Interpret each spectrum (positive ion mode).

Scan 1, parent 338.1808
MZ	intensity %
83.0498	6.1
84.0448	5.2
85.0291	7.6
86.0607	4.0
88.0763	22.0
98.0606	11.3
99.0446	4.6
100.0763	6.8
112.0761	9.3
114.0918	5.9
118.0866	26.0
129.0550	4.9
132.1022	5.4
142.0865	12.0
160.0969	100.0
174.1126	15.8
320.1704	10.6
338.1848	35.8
Ion formula C14H28NO8+; adduct and structure open. Retention time: 0.9 min.
Peak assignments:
  83.0498: C5H7O+
  84.0448: C4H6NO+
  85.0291: C4H5O2+
  86.0607: C4H8NO+
  88.0763: C4H10NO+
  98.0606: C5H8NO+
  99.0446: C5H7O2+
  100.0763: C5H10NO+
  112.0761: C6H10NO+
  114.0918: C6H12NO+
  118.0866: C5H12NO2+
  129.0550: C6H9O3+
  132.1022: C6H14NO2+
  142.0865: C7H12NO2+
  160.0969: C7H14NO3+
  174.1126: C8H16NO3+
  320.1704: C14H26NO7+ (loss of H2O)
  338.1848: C14H28NO8+ (precursor)

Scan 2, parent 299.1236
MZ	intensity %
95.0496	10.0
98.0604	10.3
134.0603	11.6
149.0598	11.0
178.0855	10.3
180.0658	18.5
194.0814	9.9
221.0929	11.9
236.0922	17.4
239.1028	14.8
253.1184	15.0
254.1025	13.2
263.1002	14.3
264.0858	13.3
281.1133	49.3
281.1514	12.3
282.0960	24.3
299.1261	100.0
Ion formula C13H19N2O6+; adduct and structure open. Retention time: 1.1 min.
Peak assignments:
  95.0496: C6H7O+
  98.0604: C5H8NO+
  134.0603: C8H8NO+
  149.0598: C9H9O2+
  180.0658: C9H10NO3+
  194.0814: C10H12NO3+
  221.0929: C11H13N2O3+ (loss of C2H6O3)
  236.0922: C12H14NO4+ (loss of CH5NO2)
  239.1028: C11H15N2O4+ (loss of C2H4O2)
  253.1184: C12H17N2O4+ (loss of CH2O2)
  254.1025: C12H16NO5+ (loss of CH3NO)
  281.1133: C13H17N2O5+ (loss of H2O)
  299.1261: C13H19N2O6+ (precursor)

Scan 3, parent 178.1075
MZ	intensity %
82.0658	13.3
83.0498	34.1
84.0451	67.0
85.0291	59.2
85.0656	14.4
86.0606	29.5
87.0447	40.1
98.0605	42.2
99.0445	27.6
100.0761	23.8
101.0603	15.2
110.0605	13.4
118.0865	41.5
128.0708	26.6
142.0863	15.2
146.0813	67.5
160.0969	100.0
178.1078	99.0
C7H16NO4+; most likely C7H15NO4 as [M+H]+. No structure assigned. Retention time: 0.7 min.
Peak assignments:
  82.0658: C5H8N+ (loss of C2H8O4)
  83.0498: C5H7O+ (loss of C2H9NO3)
  84.0451: C4H6NO+ (loss of C3H10O3)
  85.0291: C4H5O2+ (loss of C3H11NO2)
  85.0656: C5H9O+ (loss of C2H7NO3)
  86.0606: C4H8NO+ (loss of C3H8O3)
  87.0447: C4H7O2+ (loss of C3H9NO2)
  98.0605: C5H8NO+ (loss of C2H8O3)
  99.0445: C5H7O2+ (loss of C2H9NO2)
  100.0761: C5H10NO+ (loss of C2H6O3)
  101.0603: C5H9O2+ (loss of C2H7NO2)
  110.0605: C6H8NO+ (loss of CH8O3)
  118.0865: C5H12NO2+ (loss of C2H4O2)
  128.0708: C6H10NO2+ (loss of CH6O2)
  142.0863: C7H12NO2+ (loss of 2 H2O)
  146.0813: C6H12NO3+ (loss of CH4O)
  160.0969: C7H14NO3+ (loss of H2O)
  178.1078: C7H16NO4+ (precursor)

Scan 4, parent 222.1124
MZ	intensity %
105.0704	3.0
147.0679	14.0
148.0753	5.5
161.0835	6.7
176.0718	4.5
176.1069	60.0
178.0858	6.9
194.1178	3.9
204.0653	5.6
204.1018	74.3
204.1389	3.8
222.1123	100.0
C12H16NO3+; most likely C12H15NO3 as [M+H]+. No structure assigned. Retention time: 2.6 min.
Peak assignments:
  105.0704: C8H9+
  147.0679: C9H9NO+•
  148.0753: C9H10NO+ (loss of C3H6O2)
  176.0718: C10H10NO2+ (loss of C2H6O)
  176.1069: C11H14NO+ (loss of CH2O2)
  178.0858: C10H12NO2+ (loss of C2H4O)
  194.1178: C11H16NO2+ (loss of CO)
  204.1018: C12H14NO2+ (loss of H2O)
  222.1123: C12H16NO3+ (precursor)

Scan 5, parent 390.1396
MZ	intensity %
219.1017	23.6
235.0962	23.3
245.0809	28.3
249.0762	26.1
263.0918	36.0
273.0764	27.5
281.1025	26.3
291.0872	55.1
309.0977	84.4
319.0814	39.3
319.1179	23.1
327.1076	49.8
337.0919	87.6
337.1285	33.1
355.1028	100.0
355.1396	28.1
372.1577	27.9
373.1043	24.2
C16H24NO10+; most likely C16H20O10 as [M+NH4]+. No structure assigned. Retention time: 2.4 min.
Peak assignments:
  219.1017: C13H15O3+
  245.0809: C14H13O4+
  249.0762: C13H13O5+
  263.0918: C14H15O5+
  273.0764: C15H13O5+
  281.1025: C14H17O6+
  291.0872: C15H15O6+ (loss of CH9NO4)
  309.0977: C15H17O7+ (loss of CH7NO3)
  319.0814: C16H15O7+ (loss of H9NO3)
  327.1076: C15H19O8+ (loss of CH5NO2)
  337.0919: C16H17O8+ (loss of 2 H2O + NH3)
  355.1028: C16H19O9+ (loss of H2O + NH3)

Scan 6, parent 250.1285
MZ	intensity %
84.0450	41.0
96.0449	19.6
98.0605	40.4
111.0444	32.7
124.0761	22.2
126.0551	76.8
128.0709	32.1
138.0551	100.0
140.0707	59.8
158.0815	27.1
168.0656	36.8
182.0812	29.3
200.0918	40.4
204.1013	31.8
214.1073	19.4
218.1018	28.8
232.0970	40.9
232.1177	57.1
C10H20NO6+; most likely C10H19NO6 as [M+H]+. No structure assigned. Likely class: Organooxygen compounds. Retention time: 0.9 min.
Peak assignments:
  84.0450: C4H6NO+
  96.0449: C5H6NO+
  98.0605: C5H8NO+
  111.0444: C6H7O2+
  124.0761: C7H10NO+
  126.0551: C6H8NO2+
  128.0709: C6H10NO2+
  138.0551: C7H8NO2+
  140.0707: C7H10NO2+
  158.0815: C7H12NO3+ (loss of C3H8O3)
  168.0656: C8H10NO3+ (loss of C2H10O3)
  182.0812: C9H12NO3+ (loss of CH8O3)
  200.0918: C9H14NO4+ (loss of CH6O2)
  214.1073: C10H16NO4+ (loss of 2 H2O)
  232.1177: C10H18NO5+ (loss of H2O)

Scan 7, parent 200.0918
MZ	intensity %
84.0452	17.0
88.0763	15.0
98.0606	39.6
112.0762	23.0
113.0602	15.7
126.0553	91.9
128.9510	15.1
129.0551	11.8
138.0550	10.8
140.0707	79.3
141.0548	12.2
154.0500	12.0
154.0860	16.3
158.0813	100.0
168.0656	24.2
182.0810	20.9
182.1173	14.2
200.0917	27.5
Ion formula C9H14NO4+; adduct and structure open. Retention time: 1.4 min.
Peak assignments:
  84.0452: C4H6NO+
  88.0763: C4H10NO+
  98.0606: C5H8NO+
  112.0762: C6H10NO+ (loss of C3H4O3)
  113.0602: C6H9O2+ (loss of C3H5NO2)
  126.0553: C6H8NO2+ (loss of C3H6O2)
  129.0551: C6H9O3+ (loss of C3H5NO)
  138.0550: C7H8NO2+ (loss of C2H6O2)
  140.0707: C7H10NO2+ (loss of C2H4O2)
  141.0548: C7H9O3+ (loss of C2H5NO)
  154.0500: C7H8NO3+ (loss of C2H6O)
  154.0860: C8H12NO2+ (loss of CH2O2)
  158.0813: C7H12NO3+ (loss of C2H2O)
  168.0656: C8H10NO3+ (loss of CH4O)
  182.0810: C9H12NO3+ (loss of H2O)
  200.0917: C9H14NO4+ (precursor)

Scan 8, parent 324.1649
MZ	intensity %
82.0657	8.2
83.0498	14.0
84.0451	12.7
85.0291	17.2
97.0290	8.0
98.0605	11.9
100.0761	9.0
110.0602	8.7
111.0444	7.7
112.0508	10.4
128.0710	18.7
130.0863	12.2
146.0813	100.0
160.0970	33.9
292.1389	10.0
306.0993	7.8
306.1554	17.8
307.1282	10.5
Ion formula C13H26NO8+; adduct and structure open. Retention time: 0.9 min.
Peak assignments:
  82.0657: C5H8N+
  83.0498: C5H7O+
  84.0451: C4H6NO+
  85.0291: C4H5O2+
  97.0290: C5H5O2+
  98.0605: C5H8NO+
  100.0761: C5H10NO+
  110.0602: C6H8NO+
  111.0444: C6H7O2+
  128.0710: C6H10NO2+
  130.0863: C6H12NO2+
  146.0813: C6H12NO3+
  160.0970: C7H14NO3+
  306.1554: C13H24NO7+ (loss of H2O)

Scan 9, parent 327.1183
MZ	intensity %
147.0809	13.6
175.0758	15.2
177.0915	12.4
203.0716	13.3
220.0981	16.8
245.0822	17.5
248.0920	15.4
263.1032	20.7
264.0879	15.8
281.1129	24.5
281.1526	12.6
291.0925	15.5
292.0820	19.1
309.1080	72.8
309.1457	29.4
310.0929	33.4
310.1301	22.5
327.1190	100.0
Ion formula C14H19N2O7+; adduct and structure open. Retention time: 1.7 min.
Peak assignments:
  147.0809: C10H11O+
  175.0758: C11H11O2+
  177.0915: C11H13O2+
  203.0716: C12H11O3+
  220.0981: C12H14NO3+
  248.0920: C13H14NO4+ (loss of CH5NO3)
  263.1032: C13H15N2O4+ (loss of CH2O2 + H2O)
  264.0879: C13H14NO5+ (loss of CH5NO2)
  292.0820: C14H14NO6+ (loss of H2O + NH3)
  309.1080: C14H17N2O6+ (loss of H2O)
  310.0929: C14H16NO7+ (loss of NH3)
  327.1190: C14H19N2O7+ (precursor)

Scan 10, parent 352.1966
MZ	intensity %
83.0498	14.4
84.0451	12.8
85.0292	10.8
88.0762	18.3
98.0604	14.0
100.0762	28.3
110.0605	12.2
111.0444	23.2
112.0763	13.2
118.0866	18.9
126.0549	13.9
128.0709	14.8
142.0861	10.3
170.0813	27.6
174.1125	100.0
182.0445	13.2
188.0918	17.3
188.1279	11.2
C15H30NO8+; most likely C15H29NO8 as [M+H]+. No structure assigned. Retention time: 0.9 min.
Peak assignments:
  83.0498: C5H7O+
  84.0451: C4H6NO+
  85.0292: C4H5O2+
  88.0762: C4H10NO+
  98.0604: C5H8NO+
  100.0762: C5H10NO+
  110.0605: C6H8NO+
  111.0444: C6H7O2+
  112.0763: C6H10NO+
  118.0866: C5H12NO2+
  126.0549: C6H8NO2+
  128.0709: C6H10NO2+
  142.0861: C7H12NO2+
  170.0813: C8H12NO3+
  174.1125: C8H16NO3+
  182.0445: C8H8NO4+
  188.0918: C8H14NO4+
  188.1279: C9H18NO3+

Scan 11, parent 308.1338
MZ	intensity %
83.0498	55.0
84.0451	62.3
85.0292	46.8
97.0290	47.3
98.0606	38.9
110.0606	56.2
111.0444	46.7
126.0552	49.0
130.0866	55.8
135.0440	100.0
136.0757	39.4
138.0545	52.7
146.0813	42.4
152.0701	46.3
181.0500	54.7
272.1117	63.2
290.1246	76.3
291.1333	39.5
Ion formula C12H22NO8+; adduct and structure open. Retention time: 0.9 min.
Peak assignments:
  83.0498: C5H7O+
  84.0451: C4H6NO+
  85.0292: C4H5O2+
  97.0290: C5H5O2+
  98.0606: C5H8NO+
  110.0606: C6H8NO+
  111.0444: C6H7O2+
  126.0552: C6H8NO2+
  130.0866: C6H12NO2+
  135.0440: C8H7O2+
  136.0757: C8H10NO+
  138.0545: C7H8NO2+
  146.0813: C6H12NO3+
  152.0701: C8H10NO2+
  181.0500: C9H9O4+
  290.1246: C12H20NO7+ (loss of H2O)

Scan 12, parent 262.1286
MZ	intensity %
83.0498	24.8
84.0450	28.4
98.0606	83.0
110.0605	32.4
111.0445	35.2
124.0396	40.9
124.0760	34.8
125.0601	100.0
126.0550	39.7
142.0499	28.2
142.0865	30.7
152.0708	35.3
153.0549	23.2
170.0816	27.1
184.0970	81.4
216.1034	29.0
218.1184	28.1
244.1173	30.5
C11H20NO6+; most likely C11H19NO6 as [M+H]+. No structure assigned. Retention time: 1.3 min.
Peak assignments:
  83.0498: C5H7O+
  84.0450: C4H6NO+
  98.0606: C5H8NO+
  110.0605: C6H8NO+
  111.0445: C6H7O2+
  124.0396: C6H6NO2+
  124.0760: C7H10NO+
  125.0601: C7H9O2+
  126.0550: C6H8NO2+
  142.0499: C6H8NO3+
  142.0865: C7H12NO2+
  152.0708: C8H10NO2+
  153.0549: C8H9O3+
  170.0816: C8H12NO3+ (loss of C3H8O3)
  184.0970: C9H14NO3+ (loss of C2H6O3)

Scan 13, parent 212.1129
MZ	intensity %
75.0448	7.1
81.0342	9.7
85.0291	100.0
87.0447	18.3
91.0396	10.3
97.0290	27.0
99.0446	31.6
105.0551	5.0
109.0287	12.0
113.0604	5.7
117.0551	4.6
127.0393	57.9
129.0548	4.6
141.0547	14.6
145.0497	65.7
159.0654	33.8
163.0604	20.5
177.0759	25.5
C7H18NO6+; most likely C7H14O6 as [M+NH4]+. No structure assigned. Retention time: 0.8 min.
Peak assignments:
  75.0448: C3H7O2+
  81.0342: C5H5O+
  85.0291: C4H5O2+
  87.0447: C4H7O2+
  91.0396: C3H7O3+
  97.0290: C5H5O2+
  99.0446: C5H7O2+
  105.0551: C4H9O3+
  109.0287: C6H5O2+
  113.0604: C6H9O2+ (loss of CH9NO4)
  117.0551: C5H9O3+ (loss of C2H9NO3)
  127.0393: C6H7O3+ (loss of CH11NO3)
  129.0548: C6H9O3+ (loss of CH9NO3)
  141.0547: C7H9O3+ (loss of H9NO3)
  145.0497: C6H9O4+ (loss of CH9NO2)
  159.0654: C7H11O4+ (loss of 2 H2O + NH3)
  163.0604: C6H11O5+ (loss of CH7NO)
  177.0759: C7H13O5+ (loss of H2O + NH3)
Ranked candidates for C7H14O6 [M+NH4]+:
  Methyl beta-galactoside, COC1OC(CO)C(O)C(O)C1O (0.49)
  1-(5-hydroxy-4-methoxy-1,3-dioxan-2-yl)ethane-1,2-diol, COC1OC(C(O)CO)OCC1O (0.11)
  none of these (0.40)

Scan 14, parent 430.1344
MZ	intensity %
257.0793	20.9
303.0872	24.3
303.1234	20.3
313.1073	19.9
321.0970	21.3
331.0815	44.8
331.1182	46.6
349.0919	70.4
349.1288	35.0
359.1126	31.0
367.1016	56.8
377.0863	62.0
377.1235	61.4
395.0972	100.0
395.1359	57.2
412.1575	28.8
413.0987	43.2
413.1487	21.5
C18H24NO11+; most likely C18H20O11 as [M+NH4]+. No structure assigned. Retention time: 2.3 min.
Peak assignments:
  303.0872: C16H15O6+
  303.1234: C17H19O5+
  321.0970: C16H17O7+
  331.0815: C17H15O7+ (loss of CH9NO4)
  349.0919: C17H17O8+ (loss of CH7NO3)
  395.0972: C18H19O10+ (loss of H2O + NH3)

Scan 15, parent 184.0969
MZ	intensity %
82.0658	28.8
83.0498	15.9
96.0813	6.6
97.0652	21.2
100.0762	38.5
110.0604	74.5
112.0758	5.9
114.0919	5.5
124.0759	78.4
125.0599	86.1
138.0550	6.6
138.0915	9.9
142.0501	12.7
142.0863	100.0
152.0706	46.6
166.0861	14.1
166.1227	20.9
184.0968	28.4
Ion formula C9H14NO3+; adduct and structure open. Retention time: 1.0 min.
Peak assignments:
  82.0658: C5H8N+
  83.0498: C5H7O+
  96.0813: C6H10N+ (loss of C3H4O3)
  97.0652: C6H9O+ (loss of C3H5NO2)
  100.0762: C5H10NO+ (loss of C4H4O2)
  110.0604: C6H8NO+ (loss of C3H6O2)
  112.0758: C6H10NO+ (loss of C3H4O2)
  114.0919: C6H12NO+ (loss of C3H2O2)
  124.0759: C7H10NO+ (loss of C2H4O2)
  125.0599: C7H9O2+ (loss of C2H5NO)
  138.0550: C7H8NO2+ (loss of C2H6O)
  138.0915: C8H12NO+ (loss of CH2O2)
  142.0501: C6H8NO3+ (loss of C3H6)
  142.0863: C7H12NO2+ (loss of C2H2O)
  152.0706: C8H10NO2+ (loss of CH4O)
  166.0861: C9H12NO2+ (loss of H2O)
  184.0968: C9H14NO3+ (precursor)

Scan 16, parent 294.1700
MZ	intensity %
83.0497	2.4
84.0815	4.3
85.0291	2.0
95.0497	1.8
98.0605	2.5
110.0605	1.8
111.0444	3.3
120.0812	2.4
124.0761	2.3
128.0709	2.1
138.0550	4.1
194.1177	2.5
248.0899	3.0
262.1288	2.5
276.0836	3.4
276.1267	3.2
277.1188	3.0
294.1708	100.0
Ion formula C16H24NO4+; adduct and structure open. Retention time: 1.2 min.
Peak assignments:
  83.0497: C5H7O+
  84.0815: C5H10N+
  85.0291: C4H5O2+
  95.0497: C6H7O+
  98.0605: C5H8NO+
  110.0605: C6H8NO+
  111.0444: C6H7O2+
  120.0812: C8H10N+
  124.0761: C7H10NO+
  128.0709: C6H10NO2+
  138.0550: C7H8NO2+
  194.1177: C11H16NO2+
  294.1708: C16H24NO4+ (precursor)

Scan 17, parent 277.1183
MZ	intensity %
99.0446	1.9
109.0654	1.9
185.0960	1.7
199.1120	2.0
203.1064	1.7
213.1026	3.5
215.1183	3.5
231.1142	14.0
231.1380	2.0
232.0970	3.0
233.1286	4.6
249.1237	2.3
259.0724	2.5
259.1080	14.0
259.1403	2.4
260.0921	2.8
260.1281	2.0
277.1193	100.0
Ion formula C14H17N2O4+; adduct and structure open. Retention time: 1.9 min.
Peak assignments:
  99.0446: C5H7O2+
  109.0654: C7H9O+
  185.0960: C13H13O+ (loss of CH4N2O3)
  203.1064: C13H15O2+ (loss of CH2N2O2)
  213.1026: C13H13N2O+ (loss of CH2O2 + H2O)
  215.1183: C13H15N2O+ (loss of CH2O3)
  231.1142: C13H15N2O2+ (loss of CH2O2)
  232.0970: C13H14NO3+ (loss of CH3NO)
  233.1286: C13H17N2O2+ (loss of CO2)
  249.1237: C13H17N2O3+ (loss of CO)
  259.1080: C14H15N2O3+ (loss of H2O)
  260.0921: C14H14NO4+ (loss of NH3)
  277.1193: C14H17N2O4+ (precursor)

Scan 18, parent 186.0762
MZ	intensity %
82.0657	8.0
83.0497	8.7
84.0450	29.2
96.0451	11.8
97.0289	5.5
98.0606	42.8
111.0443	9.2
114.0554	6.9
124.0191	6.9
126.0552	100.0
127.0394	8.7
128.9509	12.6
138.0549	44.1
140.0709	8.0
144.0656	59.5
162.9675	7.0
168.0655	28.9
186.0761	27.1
Ion formula C8H12NO4+; adduct and structure open. May be an in-source fragment. Retention time: 0.8 min.
Peak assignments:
  82.0657: C5H8N+
  83.0497: C5H7O+
  84.0450: C4H6NO+
  96.0451: C5H6NO+ (loss of C3H6O3)
  97.0289: C5H5O2+ (loss of C3H7NO2)
  98.0606: C5H8NO+ (loss of C3H4O3)
  111.0443: C6H7O2+ (loss of C2H5NO2)
  114.0554: C5H8NO2+ (loss of C3H4O2)
  126.0552: C6H8NO2+ (loss of C2H4O2)
  127.0394: C6H7O3+ (loss of C2H5NO)
  138.0549: C7H8NO2+ (loss of CH4O2)
  140.0709: C7H10NO2+ (loss of CH2O2)
  144.0656: C6H10NO3+ (loss of C2H2O)
  168.0655: C8H10NO3+ (loss of H2O)
  186.0761: C8H12NO4+ (precursor)

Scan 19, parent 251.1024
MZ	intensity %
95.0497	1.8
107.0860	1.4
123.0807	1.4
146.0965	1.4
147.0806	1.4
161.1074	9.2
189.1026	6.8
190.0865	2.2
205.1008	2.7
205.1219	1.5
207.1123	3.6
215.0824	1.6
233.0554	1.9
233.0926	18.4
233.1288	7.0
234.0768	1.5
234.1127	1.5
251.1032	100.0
Ion formula C12H15N2O4+; adduct and structure open. Retention time: 1.6 min.
Peak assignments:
  95.0497: C6H7O+
  107.0860: C8H11+
  123.0807: C8H11O+
  146.0965: C10H12N+
  147.0806: C10H11O+
  161.1074: C10H13N2+ (loss of C2H2O4)
  189.1026: C11H13N2O+ (loss of CH2O3)
  190.0865: C11H12NO2+ (loss of CH3NO2)
  215.0824: C12H11N2O2+ (loss of 2 H2O)
  233.0926: C12H13N2O3+ (loss of H2O)
  234.0768: C12H12NO4+ (loss of NH3)
  251.1032: C12H15N2O4+ (precursor)

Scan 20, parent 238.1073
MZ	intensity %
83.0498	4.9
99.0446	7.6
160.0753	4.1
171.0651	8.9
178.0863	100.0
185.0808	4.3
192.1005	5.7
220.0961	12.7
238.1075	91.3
C12H16NO4+; most likely C12H15NO4 as [M+H]+. No structure assigned. Retention time: 1.0 min.
Peak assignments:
  83.0498: C5H7O+
  99.0446: C5H7O2+
  160.0753: C10H10NO+ (loss of C2H6O3)
  171.0651: C8H11O4+ (loss of C4H5N)
  178.0863: C10H12NO2+ (loss of C2H4O2)
  185.0808: C9H13O4+ (loss of C3H3N)
  238.1075: C12H16NO4+ (precursor)

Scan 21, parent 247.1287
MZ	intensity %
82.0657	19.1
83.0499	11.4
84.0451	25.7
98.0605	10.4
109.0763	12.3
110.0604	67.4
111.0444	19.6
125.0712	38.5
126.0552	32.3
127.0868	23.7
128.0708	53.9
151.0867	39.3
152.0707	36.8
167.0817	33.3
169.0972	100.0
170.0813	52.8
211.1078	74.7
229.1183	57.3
Ion formula C10H19N2O5+; adduct and structure open. Retention time: 0.8 min.
Peak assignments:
  82.0657: C5H8N+
  83.0499: C5H7O+
  84.0451: C4H6NO+
  98.0605: C5H8NO+
  109.0763: C6H9N2+
  110.0604: C6H8NO+
  111.0444: C6H7O2+
  125.0712: C6H9N2O+
  126.0552: C6H8NO2+
  127.0868: C6H11N2O+
  128.0708: C6H10NO2+
  151.0867: C8H11N2O+ (loss of C2H8O4)
  152.0707: C8H10NO2+ (loss of C2H9NO3)
  167.0817: C8H11N2O2+ (loss of C2H8O3)
  169.0972: C8H13N2O2+ (loss of C2H6O3)
  170.0813: C8H12NO3+ (loss of C2H7NO2)
  211.1078: C10H15N2O3+ (loss of 2 H2O)
  229.1183: C10H17N2O4+ (loss of H2O)

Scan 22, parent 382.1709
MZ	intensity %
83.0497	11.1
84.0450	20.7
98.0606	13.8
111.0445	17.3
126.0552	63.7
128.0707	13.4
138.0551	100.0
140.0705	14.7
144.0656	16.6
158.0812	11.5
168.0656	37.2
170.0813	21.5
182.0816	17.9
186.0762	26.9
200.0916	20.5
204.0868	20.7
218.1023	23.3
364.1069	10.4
C15H28NO10+; most likely C15H27NO10 as [M+H]+. No structure assigned. Retention time: 0.9 min.
Peak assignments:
  83.0497: C5H7O+
  84.0450: C4H6NO+
  98.0606: C5H8NO+
  111.0445: C6H7O2+
  126.0552: C6H8NO2+
  128.0707: C6H10NO2+
  138.0551: C7H8NO2+
  140.0705: C7H10NO2+
  144.0656: C6H10NO3+
  158.0812: C7H12NO3+
  168.0656: C8H10NO3+
  170.0813: C8H12NO3+
  182.0816: C9H12NO3+
  186.0762: C8H12NO4+
  200.0916: C9H14NO4+
  204.0868: C8H14NO5+
  218.1023: C9H16NO5+

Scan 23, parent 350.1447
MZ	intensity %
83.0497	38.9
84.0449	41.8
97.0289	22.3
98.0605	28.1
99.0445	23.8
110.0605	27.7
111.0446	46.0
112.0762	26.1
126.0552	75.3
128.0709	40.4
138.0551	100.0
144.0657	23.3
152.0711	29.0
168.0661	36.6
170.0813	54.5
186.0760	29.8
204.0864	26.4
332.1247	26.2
Ion formula C14H24NO9+; adduct and structure open. Retention time: 0.9 min.
Peak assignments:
  83.0497: C5H7O+
  84.0449: C4H6NO+
  97.0289: C5H5O2+
  98.0605: C5H8NO+
  99.0445: C5H7O2+
  110.0605: C6H8NO+
  111.0446: C6H7O2+
  112.0762: C6H10NO+
  126.0552: C6H8NO2+
  128.0709: C6H10NO2+
  138.0551: C7H8NO2+
  144.0657: C6H10NO3+
  152.0711: C8H10NO2+
  168.0661: C8H10NO3+
  170.0813: C8H12NO3+
  186.0760: C8H12NO4+
  204.0864: C8H14NO5+

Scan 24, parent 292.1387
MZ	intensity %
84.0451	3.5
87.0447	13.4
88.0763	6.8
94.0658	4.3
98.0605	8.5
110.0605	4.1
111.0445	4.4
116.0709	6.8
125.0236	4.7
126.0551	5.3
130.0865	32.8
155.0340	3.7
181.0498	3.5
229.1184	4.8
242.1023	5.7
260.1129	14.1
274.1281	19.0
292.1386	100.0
Ion formula C12H22NO7+; adduct and structure open. Retention time: 0.8 min.
Peak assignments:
  84.0451: C4H6NO+
  87.0447: C4H7O2+
  88.0763: C4H10NO+
  94.0658: C6H8N+
  98.0605: C5H8NO+
  110.0605: C6H8NO+
  111.0445: C6H7O2+
  116.0709: C5H10NO2+
  125.0236: C6H5O3+
  126.0551: C6H8NO2+
  130.0865: C6H12NO2+
  155.0340: C7H7O4+
  181.0498: C9H9O4+
  242.1023: C11H16NO5+ (loss of CH6O2)
  260.1129: C11H18NO6+ (loss of CH4O)
  292.1386: C12H22NO7+ (precursor)

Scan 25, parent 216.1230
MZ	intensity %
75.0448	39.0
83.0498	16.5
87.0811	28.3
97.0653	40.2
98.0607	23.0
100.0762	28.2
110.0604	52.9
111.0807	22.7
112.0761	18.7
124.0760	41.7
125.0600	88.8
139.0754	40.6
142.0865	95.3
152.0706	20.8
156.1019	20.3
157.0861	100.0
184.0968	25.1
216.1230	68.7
Ion formula C10H18NO4+; adduct and structure open. Retention time: 1.2 min.
Peak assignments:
  75.0448: C3H7O2+
  83.0498: C5H7O+
  87.0811: C5H11O+
  97.0653: C6H9O+
  98.0607: C5H8NO+
  100.0762: C5H10NO+
  110.0604: C6H8NO+
  111.0807: C7H11O+
  112.0761: C6H10NO+
  124.0760: C7H10NO+ (loss of C3H8O3)
  125.0600: C7H9O2+ (loss of C3H9NO2)
  139.0754: C8H11O2+ (loss of C2H7NO2)
  142.0865: C7H12NO2+ (loss of C3H6O2)
  152.0706: C8H10NO2+ (loss of C2H8O2)
  156.1019: C8H14NO2+ (loss of C2H4O2)
  157.0861: C8H13O3+ (loss of C2H5NO)
  184.0968: C9H14NO3+ (loss of CH4O)
  216.1230: C10H18NO4+ (precursor)

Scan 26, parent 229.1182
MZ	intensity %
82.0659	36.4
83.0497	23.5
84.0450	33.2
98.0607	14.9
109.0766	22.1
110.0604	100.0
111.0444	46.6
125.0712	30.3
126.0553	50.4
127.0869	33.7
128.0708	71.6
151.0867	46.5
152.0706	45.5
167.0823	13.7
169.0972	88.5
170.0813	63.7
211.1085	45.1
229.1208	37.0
Ion formula C10H17N2O4+; adduct and structure open. Retention time: 0.8 min.
Peak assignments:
  82.0659: C5H8N+
  83.0497: C5H7O+
  84.0450: C4H6NO+
  98.0607: C5H8NO+
  109.0766: C6H9N2+
  110.0604: C6H8NO+
  111.0444: C6H7O2+
  125.0712: C6H9N2O+
  126.0553: C6H8NO2+
  127.0869: C6H11N2O+
  128.0708: C6H10NO2+
  151.0867: C8H11N2O+ (loss of C2H6O3)
  152.0706: C8H10NO2+ (loss of C2H7NO2)
  167.0823: C8H11N2O2+ (loss of C2H6O2)
  169.0972: C8H13N2O2+ (loss of C2H4O2)
  170.0813: C8H12NO3+ (loss of C2H5NO)
  211.1085: C10H15N2O3+ (loss of H2O)
  229.1208: C10H17N2O4+ (precursor)

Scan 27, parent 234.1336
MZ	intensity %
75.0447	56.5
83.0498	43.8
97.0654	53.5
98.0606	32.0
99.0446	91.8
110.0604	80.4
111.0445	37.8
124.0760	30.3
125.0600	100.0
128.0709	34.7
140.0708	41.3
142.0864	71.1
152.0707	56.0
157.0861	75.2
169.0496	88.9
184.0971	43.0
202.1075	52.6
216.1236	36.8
C10H20NO5+; most likely C10H19NO5 as [M+H]+. No structure assigned. Likely class: Organooxygen compounds. Retention time: 1.4 min.
Peak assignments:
  75.0447: C3H7O2+
  83.0498: C5H7O+
  97.0654: C6H9O+
  98.0606: C5H8NO+
  99.0446: C5H7O2+
  110.0604: C6H8NO+
  111.0445: C6H7O2+
  124.0760: C7H10NO+
  125.0600: C7H9O2+
  128.0709: C6H10NO2+
  140.0708: C7H10NO2+ (loss of C3H10O3)
  142.0864: C7H12NO2+ (loss of C3H8O3)
  152.0707: C8H10NO2+ (loss of C2H10O3)
  157.0861: C8H13O3+ (loss of C2H7NO2)
  184.0971: C9H14NO3+ (loss of CH6O2)
  202.1075: C9H16NO4+ (loss of CH4O)
  216.1236: C10H18NO4+ (loss of H2O)

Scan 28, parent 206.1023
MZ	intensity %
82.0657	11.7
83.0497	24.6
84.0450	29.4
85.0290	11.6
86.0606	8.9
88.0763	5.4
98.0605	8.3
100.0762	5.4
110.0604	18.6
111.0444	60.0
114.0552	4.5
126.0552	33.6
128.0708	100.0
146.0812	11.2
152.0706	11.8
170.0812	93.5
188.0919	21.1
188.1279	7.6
Ion formula C8H16NO5+; adduct and structure open. Retention time: 0.8 min.
Peak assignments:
  82.0657: C5H8N+
  83.0497: C5H7O+
  84.0450: C4H6NO+
  85.0290: C4H5O2+
  86.0606: C4H8NO+
  88.0763: C4H10NO+
  98.0605: C5H8NO+
  100.0762: C5H10NO+
  110.0604: C6H8NO+ (loss of C2H8O4)
  111.0444: C6H7O2+ (loss of C2H9NO3)
  114.0552: C5H8NO2+ (loss of C3H8O3)
  126.0552: C6H8NO2+ (loss of C2H8O3)
  128.0708: C6H10NO2+ (loss of C2H6O3)
  146.0812: C6H12NO3+ (loss of C2H4O2)
  152.0706: C8H10NO2+ (loss of 3 H2O)
  170.0812: C8H12NO3+ (loss of 2 H2O)
  188.0919: C8H14NO4+ (loss of H2O)

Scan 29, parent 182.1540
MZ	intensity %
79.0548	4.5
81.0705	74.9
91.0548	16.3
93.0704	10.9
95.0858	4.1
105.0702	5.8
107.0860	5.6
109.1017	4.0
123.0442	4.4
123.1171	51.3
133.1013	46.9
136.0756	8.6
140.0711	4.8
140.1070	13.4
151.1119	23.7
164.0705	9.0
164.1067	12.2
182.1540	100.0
Ion formula C11H20NO+; adduct and structure open. May be an in-source fragment. Retention time: 2.6 min.
Peak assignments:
  79.0548: C6H7+
  81.0705: C6H9+
  91.0548: C7H7+ (loss of C4H13NO)
  93.0704: C7H9+ (loss of C4H11NO)
  95.0858: C7H11+ (loss of C4H9NO)
  105.0702: C8H9+ (loss of C3H11NO)
  107.0860: C8H11+ (loss of C3H9NO)
  109.1017: C8H13+ (loss of C3H7NO)
  123.1171: C9H15+ (loss of C2H5NO)
  140.1070: C8H14NO+ (loss of C3H6)
  151.1119: C10H15O+ (loss of CH5N)
  182.1540: C11H20NO+ (precursor)

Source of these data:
Source given for the study: environmental samples
MS platform: Q Exactive
Preparation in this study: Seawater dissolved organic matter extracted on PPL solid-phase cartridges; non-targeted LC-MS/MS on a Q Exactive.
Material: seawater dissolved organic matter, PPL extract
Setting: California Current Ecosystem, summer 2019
Extract: PPL solid-phase extraction
Project: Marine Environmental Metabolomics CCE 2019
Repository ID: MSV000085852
